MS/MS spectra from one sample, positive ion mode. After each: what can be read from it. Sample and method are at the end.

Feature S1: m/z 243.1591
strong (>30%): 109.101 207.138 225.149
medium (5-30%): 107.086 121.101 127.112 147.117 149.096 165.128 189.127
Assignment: Likely formula C13H22O4 ([M+H]+, ion C13H23O4+). Observed at 5.5 min.
Peaks: 107.086 = C8H11+; 109.101 = C8H13+; 121.101 = C9H13+; 127.112 = C8H15O+; 147.117 = C11H15+ (loss of C2H8O4); 149.096 = C10H13O+ (loss of C3H10O3); 165.128 = C11H17O+ (loss of C2H6O3); 189.127 = C13H17O+ (loss of 3 H2O); 207.138 = C13H19O2+ (loss of 2 H2O); 225.149 = C13H21O3+ (loss of H2O)

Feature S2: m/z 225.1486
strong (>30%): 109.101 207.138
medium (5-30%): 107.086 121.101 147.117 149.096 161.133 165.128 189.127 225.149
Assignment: The ion is C13H21O3+. Observed at 5.4 min.
Peaks: 107.086 = C8H11+; 109.101 = C8H13+; 121.101 = C9H13+; 147.117 = C11H15+ (loss of C2H6O3); 149.096 = C10H13O+ (loss of C3H8O2); 161.133 = C12H17+ (loss of CH2O2 + H2O); 165.128 = C11H17O+ (loss of C2H4O2); 189.127 = C13H17O+ (loss of 2 H2O); 207.138 = C13H19O2+ (loss of H2O); 225.149 = C13H21O3+ (precursor)

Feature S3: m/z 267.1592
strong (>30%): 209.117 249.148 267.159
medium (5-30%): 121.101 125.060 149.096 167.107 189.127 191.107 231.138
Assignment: The ion is C15H23O4+. Observed at 5.3 min.
Peaks: 121.101 = C9H13+; 125.060 = C7H9O2+; 149.096 = C10H13O+; 167.107 = C10H15O2+; 189.127 = C13H17O+ (loss of C2H6O3); 191.107 = C12H15O2+ (loss of C3H8O2); 209.117 = C12H17O3+ (loss of C3H6O); 231.138 = C15H19O2+ (loss of 2 H2O); 249.148 = C15H21O3+ (loss of H2O); 267.159 = C15H23O4+ (precursor)

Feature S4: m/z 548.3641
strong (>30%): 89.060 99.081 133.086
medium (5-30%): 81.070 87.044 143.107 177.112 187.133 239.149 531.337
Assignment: Likely formula C24H50O12 ([M+NH4]+, ion C24H54NO12+). Likely class: Organooxygen compounds. Observed at 5.3 min.
Peaks: 81.070 = C6H9+; 87.044 = C4H7O2+; 89.060 = C4H9O2+; 99.081 = C6H11O+; 133.086 = C6H13O3+; 143.107 = C8H15O2+; 177.112 = C8H17O4+; 187.133 = C10H19O3+; 239.149 = C10H23O6+; 531.337 = C24H51O12+ (loss of NH3)

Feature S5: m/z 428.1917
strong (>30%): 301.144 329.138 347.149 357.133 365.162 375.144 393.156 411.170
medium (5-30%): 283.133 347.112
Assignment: Likely formula C20H26O9 ([M+NH4]+, ion C20H30NO9+). Observed at 5.1 min.
Peaks: 283.133 = C18H19O3+; 301.144 = C18H21O4+; 329.138 = C19H21O5+ (loss of CH9NO4); 347.149 = C19H23O6+ (loss of CH7NO3); 357.133 = C20H21O6+ (loss of H9NO3); 375.144 = C20H23O7+ (loss of 2 H2O + NH3); 393.156 = C20H25O8+ (loss of H2O + NH3)

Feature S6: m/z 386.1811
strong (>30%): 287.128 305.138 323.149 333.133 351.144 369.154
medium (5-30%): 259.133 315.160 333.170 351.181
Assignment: Likely formula C18H24O8 ([M+NH4]+, ion C18H28NO8+). Observed at 5.4 min.
Peaks: 259.133 = C16H19O3+; 287.128 = C17H19O4+ (loss of CH9NO4); 305.138 = C17H21O5+ (loss of CH7NO3); 323.149 = C17H23O6+ (loss of CH5NO2); 333.133 = C18H21O6+ (loss of 2 H2O + NH3); 351.144 = C18H23O7+ (loss of H2O + NH3); 369.154 = C18H25O8+ (loss of NH3)

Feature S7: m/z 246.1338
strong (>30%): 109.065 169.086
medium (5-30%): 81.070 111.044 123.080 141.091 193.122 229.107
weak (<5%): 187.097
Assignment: Likely formula C11H16O5 ([M+NH4]+, ion C11H20NO5+). Observed at 5.4 min.
Peaks: 81.070 = C6H9+; 109.065 = C7H9O+; 111.044 = C6H7O2+; 123.080 = C8H11O+; 141.091 = C8H13O2+; 169.086 = C9H13O3+ (loss of C2H7NO2); 187.097 = C9H15O4+ (loss of C2H5NO); 229.107 = C11H17O5+ (loss of NH3)

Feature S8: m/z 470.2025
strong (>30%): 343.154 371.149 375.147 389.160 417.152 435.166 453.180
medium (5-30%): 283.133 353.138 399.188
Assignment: The ion is C22H32NO10+. Observed at 5.2 min.
Peaks: 343.154 = C20H23O5+; 353.138 = C21H21O5+; 371.149 = C21H23O6+ (loss of CH9NO4); 389.160 = C21H25O7+ (loss of CH7NO3); 399.188 = C19H29NO8+•; 435.166 = C22H27O9+ (loss of H2O + NH3)

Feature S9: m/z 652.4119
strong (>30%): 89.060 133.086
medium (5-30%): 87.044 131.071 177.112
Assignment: Formula C28H58O15, ion [M+NH4]+. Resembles HO-PEG14-OH (OCCOCCOCCOCCOCCOCCOCCOCCOCCOCCOCCOCCOCCOCCO) but not peak for peak; possibly an isomer. Observed at 4.8 min.
Peaks: 87.044 = C4H7O2+; 89.060 = C4H9O2+; 131.071 = C6H11O3+; 133.086 = C6H13O3+; 177.112 = C8H17O4+

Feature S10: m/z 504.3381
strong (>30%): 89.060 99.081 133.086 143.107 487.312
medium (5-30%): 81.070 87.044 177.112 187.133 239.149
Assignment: Likely formula C22H46O11 ([M+NH4]+, ion C22H50NO11+). Observed at 5.2 min.
Peaks: 81.070 = C6H9+; 87.044 = C4H7O2+; 89.060 = C4H9O2+; 99.081 = C6H11O+; 133.086 = C6H13O3+; 143.107 = C8H15O2+; 177.112 = C8H17O4+; 187.133 = C10H19O3+; 239.149 = C10H23O6+; 487.312 = C22H47O11+ (loss of NH3)

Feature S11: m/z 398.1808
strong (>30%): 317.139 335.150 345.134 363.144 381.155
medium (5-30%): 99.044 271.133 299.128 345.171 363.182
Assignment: Likely formula C19H24O8 ([M+NH4]+, ion C19H28NO8+). Observed at 5.0 min.
Peaks: 99.044 = C5H7O2+; 271.133 = C17H19O3+; 299.128 = C18H19O4+ (loss of CH9NO4); 317.139 = C18H21O5+ (loss of CH7NO3); 335.150 = C18H23O6+ (loss of CH5NO2); 345.134 = C19H21O6+ (loss of 2 H2O + NH3); 363.144 = C19H23O7+ (loss of H2O + NH3); 381.155 = C19H25O8+ (loss of NH3)

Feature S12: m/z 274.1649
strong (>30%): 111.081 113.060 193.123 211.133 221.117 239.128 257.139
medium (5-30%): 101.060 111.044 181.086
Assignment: The ion is C13H24NO5+. Observed at 5.2 min.
Peaks: 101.060 = C5H9O2+; 111.044 = C6H7O2+; 111.081 = C7H11O+; 113.060 = C6H9O2+; 181.086 = C10H13O3+ (loss of C3H11NO2); 193.123 = C12H17O2+ (loss of CH7NO3); 211.133 = C12H19O3+ (loss of CH5NO2); 221.117 = C13H17O3+ (loss of 2 H2O + NH3); 239.128 = C13H19O4+ (loss of H2O + NH3); 257.139 = C13H21O5+ (loss of NH3)

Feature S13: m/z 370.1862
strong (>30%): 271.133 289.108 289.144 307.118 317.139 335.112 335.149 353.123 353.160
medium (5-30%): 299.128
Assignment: Likely formula C18H24O7 ([M+NH4]+, ion C18H28NO7+). Observed at 4.8 min.
Peaks: 271.133 = C17H19O3+ (loss of CH9NO4); 289.108 = C16H17O5+ (loss of C2H11NO2); 289.144 = C17H21O4+ (loss of CH7NO3); 299.128 = C18H19O4+ (loss of H9NO3); 307.118 = C16H19O6+ (loss of C2H9NO); 317.139 = C18H21O5+ (loss of 2 H2O + NH3); 335.149 = C18H23O6+ (loss of H2O + NH3); 353.160 = C18H25O7+ (loss of NH3)

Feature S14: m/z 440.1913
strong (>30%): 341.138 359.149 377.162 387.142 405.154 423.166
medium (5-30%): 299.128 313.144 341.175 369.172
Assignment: Likely formula C21H26O9 ([M+NH4]+, ion C21H30NO9+). Observed at 5.2 min.
Peaks: 299.128 = C18H19O4+; 313.144 = C19H21O4+; 341.138 = C20H21O5+ (loss of CH9NO4); 359.149 = C20H23O6+ (loss of CH7NO3); 405.154 = C21H25O8+ (loss of H2O + NH3); 423.166 = C21H27O9+ (loss of NH3)

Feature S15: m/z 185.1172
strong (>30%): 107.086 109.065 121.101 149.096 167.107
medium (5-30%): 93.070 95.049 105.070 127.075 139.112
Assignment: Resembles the [M+H]+ spectrum of Loliolide (CC1(C)CC(O)CC2(C)OC(=O)C=C12, m/z 197.1172); the precursor differs by -C. So [M+H]+ of C10H16O3. Treat the relationship as a lead only. Observed at 4.7 min.
Peaks: 93.070 = C7H9+ (loss of C3H8O3); 95.049 = C6H7O+ (loss of C4H10O2); 105.070 = C8H9+ (loss of C2H8O3); 107.086 = C8H11+ (loss of C2H6O3); 109.065 = C7H9O+ (loss of C3H8O2); 121.101 = C9H13+ (loss of CH2O2 + H2O); 139.112 = C9H15O+ (loss of CH2O2); 149.096 = C10H13O+ (loss of 2 H2O); 167.107 = C10H15O2+ (loss of H2O)

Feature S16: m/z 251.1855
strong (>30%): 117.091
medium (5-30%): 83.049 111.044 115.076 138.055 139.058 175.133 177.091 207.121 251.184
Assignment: Likely formula C12H26O5 ([M+H]+, ion C12H27O5+). Observed at 4.9 min.
Candidates for C12H26O5 [M+H]+, with the chance of each: Tetrapropylene glycol, CC(O)COC(C)COC(C)COC(C)CO, p=0.16; 3-[3-[3-(3-hydroxypropoxy)propoxy]propoxy]propan-1-ol, OCCCOCCCOCCCOCCCO, p=0.07; CC(O)COC(C)COCC(C)OCC(C)O, p=0.06; CC(O)COCC(C)OC(C)COCC(C)O, p=0.04; other, p=0.67
Peaks: 83.049 = C5H7O+; 111.044 = C6H7O2+; 115.076 = C6H11O2+; 117.091 = C6H13O2+; 175.133 = C9H19O3+ (loss of C3H8O2); 251.184 = C12H27O5+ (precursor)

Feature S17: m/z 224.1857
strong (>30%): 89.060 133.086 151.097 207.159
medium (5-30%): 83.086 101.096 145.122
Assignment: [M+NH4]+ of C10H22O4: Triethylene glycol monobutyl ether, CCCCOCCOCCOCCO. Observed at 5.4 min.
Candidates for C10H22O4 [M+NH4]+, with the chance of each: Triethylene glycol monobutyl ether, CCCCOCCOCCOCCO, p=0.96; other, p=0.04
Peaks: 83.086 = C6H11+; 89.060 = C4H9O2+ (*CCOCCO); 101.096 = C6H13O+ (*CCOCCCC); 145.122 = C8H17O2+ (*CCOCCOCCCC); 151.097 = C6H15O4+ (*OCCOCCOCCO); 207.159 = C10H23O4+ (loss of NH3)

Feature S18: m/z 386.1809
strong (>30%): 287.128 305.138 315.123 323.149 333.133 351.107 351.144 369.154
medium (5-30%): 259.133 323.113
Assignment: Likely formula C18H24O8 ([M+NH4]+, ion C18H28NO8+). Observed at 4.7 min.
Peaks: 259.133 = C16H19O3+; 287.128 = C17H19O4+ (loss of CH9NO4); 305.138 = C17H21O5+ (loss of CH7NO3); 315.123 = C18H19O5+ (loss of H9NO3); 323.113 = C16H19O7+ (loss of C2H9NO); 323.149 = C17H23O6+ (loss of CH5NO2); 333.133 = C18H21O6+ (loss of 2 H2O + NH3); 351.144 = C18H23O7+ (loss of H2O + NH3); 369.154 = C18H25O8+ (loss of NH3)

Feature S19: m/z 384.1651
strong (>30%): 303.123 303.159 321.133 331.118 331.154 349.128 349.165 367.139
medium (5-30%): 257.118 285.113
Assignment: Likely formula C18H22O8 ([M+NH4]+, ion C18H26NO8+). Observed at 4.7 min.
Peaks: 257.118 = C16H17O3+; 285.113 = C17H17O4+ (loss of CH9NO4); 303.123 = C17H19O5+ (loss of CH7NO3); 321.133 = C17H21O6+ (loss of CH5NO2); 331.118 = C18H19O6+ (loss of 2 H2O + NH3); 349.128 = C18H21O7+ (loss of H2O + NH3); 367.139 = C18H23O8+ (loss of NH3)

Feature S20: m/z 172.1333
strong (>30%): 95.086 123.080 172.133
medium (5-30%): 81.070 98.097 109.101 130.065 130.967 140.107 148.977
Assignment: The ion is C9H18NO2+. Observed at 4.9 min.
Peaks: 81.070 = C6H9+ (loss of C3H9NO2); 95.086 = C7H11+ (loss of C2H7NO2); 98.097 = C6H12N+ (loss of C3H6O2); 109.101 = C8H13+ (loss of CH5NO2); 123.080 = C8H11O+ (loss of CH7NO); 140.107 = C8H14NO+ (loss of CH4O); 172.133 = C9H18NO2+ (precursor)

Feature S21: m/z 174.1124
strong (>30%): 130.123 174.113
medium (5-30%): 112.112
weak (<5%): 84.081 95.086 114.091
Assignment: The ion is C8H16NO3+. Possibly formed in the source. Observed at 4.7 min.
Peaks: 84.081 = C5H10N+ (loss of C3H6O3); 95.086 = C7H11+ (loss of CH5NO3); 112.112 = C7H14N+ (loss of CH2O3); 114.091 = C6H12NO+ (loss of C2H4O2); 130.123 = C7H16NO+ (loss of CO2); 174.113 = C8H16NO3+ (precursor)

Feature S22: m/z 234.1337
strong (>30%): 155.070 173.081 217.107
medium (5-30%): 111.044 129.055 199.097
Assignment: The ion is C10H20NO5+. Observed at 4.7 min.
Peaks: 111.044 = C6H7O2+; 129.055 = C6H9O3+; 155.070 = C8H11O3+ (loss of C2H9NO2); 173.081 = C8H13O4+ (loss of C2H7NO); 199.097 = C10H15O4+ (loss of H2O + NH3); 217.107 = C10H17O5+ (loss of NH3)

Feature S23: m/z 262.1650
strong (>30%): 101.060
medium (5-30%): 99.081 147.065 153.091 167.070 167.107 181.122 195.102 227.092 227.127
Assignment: Likely formula C12H20O5 ([M+NH4]+, ion C12H24NO5+). Observed at 4.8 min.
Peaks: 99.081 = C6H11O+; 101.060 = C5H9O2+; 147.065 = C6H11O4+; 153.091 = C9H13O2+; 167.070 = C9H11O3+ (loss of C3H13NO2); 167.107 = C10H15O2+ (loss of C2H9NO3); 181.122 = C11H17O2+ (loss of CH7NO3); 195.102 = C11H15O3+ (loss of CH9NO2); 227.127 = C12H19O4+ (loss of H2O + NH3)

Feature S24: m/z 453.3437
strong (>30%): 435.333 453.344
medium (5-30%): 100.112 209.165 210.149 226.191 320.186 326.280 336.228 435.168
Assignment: The ion is C24H45N4O4+. Observed at 4.7 min.
Peaks: 100.112 = C6H14N+; 209.165 = C12H21N2O+; 210.149 = C12H20NO2+; 226.191 = C12H24N3O+; 326.280 = C18H36N3O2+; 336.228 = C18H30N3O3+; 435.333 = C24H43N4O3+ (loss of H2O); 453.344 = C24H45N4O4+ (precursor)

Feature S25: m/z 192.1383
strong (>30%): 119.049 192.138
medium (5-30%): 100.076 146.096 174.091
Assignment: [M+H]+ of C12H17NO: DEET, CCN(CC)C(=O)c1cccc(C)c1. Observed at 5.4 min.
Candidates for C12H17NO [M+H]+, with the chance of each: DEET, CCN(CC)C(=O)c1cccc(C)c1, p=0.92; other, p=0.08
Peaks: 100.076 = C5H10NO+ (*C(=O)N(CC)CC); 119.049 = C8H7O+ (*C(=O)c1cccc(C)c1); 146.096 = C10H12N+ (loss of C2H6O); 192.138 = C12H18NO+ (precursor)

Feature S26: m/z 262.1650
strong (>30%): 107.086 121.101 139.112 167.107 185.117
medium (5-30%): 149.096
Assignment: The ion is C12H24NO5+. Observed at 5.4 min.
Peaks: 107.086 = C8H11+; 121.101 = C9H13+; 139.112 = C9H15O+; 149.096 = C10H13O+; 167.107 = C10H15O2+ (loss of C2H9NO3); 185.117 = C10H17O3+ (loss of C2H7NO2)

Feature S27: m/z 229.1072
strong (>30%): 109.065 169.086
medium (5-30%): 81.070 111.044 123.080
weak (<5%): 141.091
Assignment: The ion is C11H17O5+. Observed at 5.4 min.
Peaks: 81.070 = C6H9+; 109.065 = C7H9O+; 111.044 = C6H7O2+; 123.080 = C8H11O+; 141.091 = C8H13O2+ (loss of C3H4O3); 169.086 = C9H13O3+ (loss of C2H4O2)

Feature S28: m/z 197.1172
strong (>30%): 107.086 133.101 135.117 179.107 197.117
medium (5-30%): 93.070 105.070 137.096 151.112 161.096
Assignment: Putatively Loliolide (C11H16O3, [M+H]+): CC1(C)CC(O)CC2(C)OC(=O)C=C12. Observed at 5.1 min.
Peaks: 93.070 = C7H9+; 105.070 = C8H9+ (loss of C3H8O3); 107.086 = C8H11+ (loss of C3H6O3); 133.101 = C10H13+ (loss of CH2O2 + H2O); 135.117 = C10H15+ (loss of CH2O3); 137.096 = C9H13O+ (loss of C2H4O2); 151.112 = C10H15O+ (loss of CH2O2); 161.096 = C11H13O+ (loss of 2 H2O); 179.107 = C11H15O2+ (loss of H2O); 197.117 = C11H17O3+ (precursor)

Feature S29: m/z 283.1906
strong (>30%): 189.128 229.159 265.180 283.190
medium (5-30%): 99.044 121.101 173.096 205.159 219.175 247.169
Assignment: Likely formula C16H26O4 ([M+H]+, ion C16H27O4+). Observed at 5.3 min.
Peaks: 99.044 = C5H7O2+; 121.101 = C9H13+; 189.128 = C13H17O+ (loss of C3H10O3); 205.159 = C14H21O+ (loss of C2H6O3); 219.175 = C15H23O+ (loss of CH2O2 + H2O); 229.159 = C16H21O+ (loss of 3 H2O); 247.169 = C16H23O2+ (loss of 2 H2O); 265.180 = C16H25O3+ (loss of H2O); 283.190 = C16H27O4+ (precursor)

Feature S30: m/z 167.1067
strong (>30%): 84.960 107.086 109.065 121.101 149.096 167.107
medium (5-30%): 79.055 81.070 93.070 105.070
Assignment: The ion is C10H15O2+. Possibly formed in the source. Observed at 4.7 min.
Peaks: 79.055 = C6H7+ (loss of C4H8O2); 81.070 = C6H9+ (loss of C4H6O2); 93.070 = C7H9+ (loss of C3H6O2); 105.070 = C8H9+ (loss of C2H6O2); 107.086 = C8H11+ (loss of C2H4O2); 109.065 = C7H9O+ (loss of C3H6O); 121.101 = C9H13+ (loss of CH2O2); 149.096 = C10H13O+ (loss of H2O); 167.107 = C10H15O2+ (precursor)

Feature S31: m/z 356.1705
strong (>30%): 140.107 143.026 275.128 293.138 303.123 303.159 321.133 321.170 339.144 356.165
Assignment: Unknown. Observed at 5.1 min.

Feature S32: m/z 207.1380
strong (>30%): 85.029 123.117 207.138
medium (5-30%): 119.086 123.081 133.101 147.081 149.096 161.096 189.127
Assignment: The ion is C13H19O2+. Observed at 5.3 min.
Peaks: 85.029 = C4H5O2+; 119.086 = C9H11+ (loss of C4H8O2); 123.081 = C8H11O+ (loss of C5H8O); 123.117 = C9H15+ (loss of C4H4O2); 133.101 = C10H13+ (loss of C3H6O2); 147.081 = C10H11O+ (loss of C3H8O); 149.096 = C10H13O+ (loss of C3H6O); 161.096 = C11H13O+ (loss of C2H6O); 189.127 = C13H17O+ (loss of H2O); 207.138 = C13H19O2+ (precursor)

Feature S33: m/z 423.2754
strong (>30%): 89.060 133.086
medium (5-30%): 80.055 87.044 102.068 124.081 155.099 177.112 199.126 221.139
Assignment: Not annotated. Observed at 5.3 min.

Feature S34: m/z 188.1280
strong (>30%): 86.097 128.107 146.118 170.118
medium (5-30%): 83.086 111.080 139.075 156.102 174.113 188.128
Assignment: Likely formula C9H17NO3 ([M+H]+, ion C9H18NO3+). Observed at 4.7 min.
Peaks: 83.086 = C6H11+; 86.097 = C5H12N+; 111.080 = C7H11O+ (loss of C2H7NO2); 128.107 = C7H14NO+ (loss of C2H4O2); 139.075 = C8H11O2+ (loss of CH7NO); 146.118 = C7H16NO2+ (loss of C2H2O); 156.102 = C8H14NO2+ (loss of CH4O); 170.118 = C9H16NO2+ (loss of H2O); 174.113 = C8H16NO3+ (loss of CH2); 188.128 = C9H18NO3+ (precursor)

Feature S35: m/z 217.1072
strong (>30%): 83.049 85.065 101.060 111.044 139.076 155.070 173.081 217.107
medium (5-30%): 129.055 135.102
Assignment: The ion is C10H17O5+. Observed at 4.8 min.
Peaks: 83.049 = C5H7O+; 85.065 = C5H9O+; 101.060 = C5H9O2+; 111.044 = C6H7O2+; 129.055 = C6H9O3+ (loss of C4H8O2); 135.102 = C6H15O3+ (loss of C4H2O2); 139.076 = C8H11O2+ (loss of C2H6O3); 155.070 = C8H11O3+ (loss of C2H6O2); 173.081 = C8H13O4+ (loss of C2H4O); 217.107 = C10H17O5+ (precursor)

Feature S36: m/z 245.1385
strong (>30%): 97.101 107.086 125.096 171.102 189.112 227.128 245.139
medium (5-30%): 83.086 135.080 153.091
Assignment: The ion is C12H21O5+. Observed at 5.1 min.
Peaks: 83.086 = C6H11+; 97.101 = C7H13+; 107.086 = C8H11+; 125.096 = C8H13O+; 135.080 = C9H11O+; 153.091 = C9H13O2+ (loss of C3H8O3); 171.102 = C9H15O3+ (loss of C3H6O2); 189.112 = C9H17O4+ (loss of C3H4O); 227.128 = C12H19O4+ (loss of H2O); 245.139 = C12H21O5+ (precursor)

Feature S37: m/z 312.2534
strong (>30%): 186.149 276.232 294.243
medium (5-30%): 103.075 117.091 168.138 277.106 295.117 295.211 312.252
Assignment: Likely formula C18H33NO3 ([M+H]+, ion C18H34NO3+). Observed at 4.9 min.
Peaks: 103.075 = C5H11O2+; 117.091 = C6H13O2+; 168.138 = C10H18NO+; 186.149 = C10H20NO2+; 276.232 = C18H30NO+ (loss of 2 H2O); 294.243 = C18H32NO2+ (loss of H2O); 312.252 = C18H34NO3+ (precursor)

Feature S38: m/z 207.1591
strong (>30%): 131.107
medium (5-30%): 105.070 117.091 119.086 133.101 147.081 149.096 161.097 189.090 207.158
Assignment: Likely formula C10H22O4 ([M+H]+, ion C10H23O4+). Likely class: Organooxygen compounds. Observed at 4.9 min.
Peaks: 105.070 = C8H9+; 117.091 = C6H13O2+ (loss of C4H10O2); 119.086 = C9H11+ (loss of CH12O4); 131.107 = C7H15O2+ (loss of C3H8O2); 207.158 = C10H23O4+ (precursor)

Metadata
Source given for the study: environmental samples
MS platform: Q Exactive
Study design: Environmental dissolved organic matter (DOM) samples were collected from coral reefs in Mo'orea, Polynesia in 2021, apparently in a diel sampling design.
Material: reef water dissolved organic matter
Setting: coral reef
Study: Moorea2021 Diel PearlJam Recharge
Keywords: Coral reefs, DOM
